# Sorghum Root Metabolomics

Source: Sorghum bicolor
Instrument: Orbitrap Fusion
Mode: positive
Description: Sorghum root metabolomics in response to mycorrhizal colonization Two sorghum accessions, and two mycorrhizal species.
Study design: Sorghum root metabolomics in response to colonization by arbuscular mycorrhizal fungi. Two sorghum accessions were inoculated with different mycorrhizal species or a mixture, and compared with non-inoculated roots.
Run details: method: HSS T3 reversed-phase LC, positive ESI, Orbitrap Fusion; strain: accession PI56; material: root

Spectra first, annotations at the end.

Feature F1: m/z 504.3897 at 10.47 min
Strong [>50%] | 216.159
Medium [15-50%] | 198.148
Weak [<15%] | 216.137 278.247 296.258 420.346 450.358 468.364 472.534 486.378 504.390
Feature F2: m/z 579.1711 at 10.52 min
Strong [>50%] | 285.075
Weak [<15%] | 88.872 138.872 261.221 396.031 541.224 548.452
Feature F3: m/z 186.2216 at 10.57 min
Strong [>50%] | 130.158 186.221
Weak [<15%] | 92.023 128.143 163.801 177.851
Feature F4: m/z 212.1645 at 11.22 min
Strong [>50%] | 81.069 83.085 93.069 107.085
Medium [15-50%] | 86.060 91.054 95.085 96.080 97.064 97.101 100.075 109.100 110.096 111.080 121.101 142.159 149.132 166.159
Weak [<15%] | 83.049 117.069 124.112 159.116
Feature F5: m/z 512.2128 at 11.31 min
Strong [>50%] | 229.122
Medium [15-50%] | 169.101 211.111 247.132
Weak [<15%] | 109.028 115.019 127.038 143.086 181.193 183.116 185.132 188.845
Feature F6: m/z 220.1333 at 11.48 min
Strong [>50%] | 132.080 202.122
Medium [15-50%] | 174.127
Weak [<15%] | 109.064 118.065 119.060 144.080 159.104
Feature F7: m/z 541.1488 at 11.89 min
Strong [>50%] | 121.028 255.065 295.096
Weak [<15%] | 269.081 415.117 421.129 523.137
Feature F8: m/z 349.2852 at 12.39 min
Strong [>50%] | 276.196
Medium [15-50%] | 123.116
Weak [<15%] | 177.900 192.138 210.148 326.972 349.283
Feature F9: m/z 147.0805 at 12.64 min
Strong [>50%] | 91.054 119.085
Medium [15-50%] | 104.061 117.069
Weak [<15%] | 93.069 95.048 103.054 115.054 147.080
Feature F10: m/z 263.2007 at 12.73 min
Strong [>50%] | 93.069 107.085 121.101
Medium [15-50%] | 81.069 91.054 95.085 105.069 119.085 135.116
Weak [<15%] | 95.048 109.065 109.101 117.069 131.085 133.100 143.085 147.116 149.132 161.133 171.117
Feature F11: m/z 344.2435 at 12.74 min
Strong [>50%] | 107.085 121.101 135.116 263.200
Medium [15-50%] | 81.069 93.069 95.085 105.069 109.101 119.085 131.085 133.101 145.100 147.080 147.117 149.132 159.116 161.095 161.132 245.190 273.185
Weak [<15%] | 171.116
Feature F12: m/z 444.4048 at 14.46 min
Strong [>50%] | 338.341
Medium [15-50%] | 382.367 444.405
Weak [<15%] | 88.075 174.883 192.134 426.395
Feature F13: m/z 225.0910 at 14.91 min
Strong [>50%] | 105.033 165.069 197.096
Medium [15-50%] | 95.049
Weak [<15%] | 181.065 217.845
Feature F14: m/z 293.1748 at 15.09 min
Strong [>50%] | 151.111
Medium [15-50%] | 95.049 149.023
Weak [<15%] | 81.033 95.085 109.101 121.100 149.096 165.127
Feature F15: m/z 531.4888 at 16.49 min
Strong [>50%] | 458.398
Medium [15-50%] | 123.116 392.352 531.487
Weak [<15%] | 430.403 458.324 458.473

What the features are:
F1 (504.3897): Tentative composition C27H54NO7+.
F2 (579.1711): Ion formula C27H31O14+; adduct and structure open.
F3 (186.2216): Ion formula C12H28N+; adduct and structure open. Likely class: Organonitrogen compounds.
F4 (212.1645): Ion formula C12H22NO2+; adduct and structure open.
F5 (512.2128): Ion C24H34NO11+, likely [M+NH4]+ of C24H30O11; structure open.
F6 (220.1333): Ion C13H18NO2+, likely [M+H]+ of C13H17NO2; structure open.
F7 (541.1488): Unassigned.
F8 (349.2852): Ion C21H37N2O2+, likely [M+H]+ of C21H36N2O2; structure open.
F9 (147.0805): Ion formula C10H11O+; adduct and structure open. Likely class: Benzene and substituted derivatives.
F10 (263.2007): Ion formula C17H27O2+; adduct and structure open. May be an in-source fragment of F11.
F11 (344.2435): Ion C18H34NO5+, likely [M+NH4]+ of C18H30O5; structure open.
F12 (444.4048): Ion C26H54NO4+, likely [M+H]+ of C26H53NO4; structure open.
Possible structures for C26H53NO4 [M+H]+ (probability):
- CCCCCCCCC=CCCCCCCCCN(CCOCCO)CCOCCO (12%)
- CCCCCCCCC=CCCCCCCCCN(CCOC(C)O)CCOC(C)O (5%)
- other (83%)
F13 (225.0910): Ion formula C15H13O2+; adduct and structure open.
Possible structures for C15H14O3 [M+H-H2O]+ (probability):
- methyl 2-hydroxy-2,2-diphenylacetate, COC(=O)C(O)(c1ccccc1)c1ccccc1 (12%)
- 2-hydroxy-2-methoxy-1,2-diphenylethanone, COC(O)(C(=O)c1ccccc1)c1ccccc1 (in silico) (6%)
- other (82%)
F14 (293.1748): Ion C17H25O4+, likely [M+H]+ of C17H24O4; structure open.
F15 (531.4888): Formula C34H62N2O2 ([M+H]+), rings plus double bonds: 5. No structure assigned.
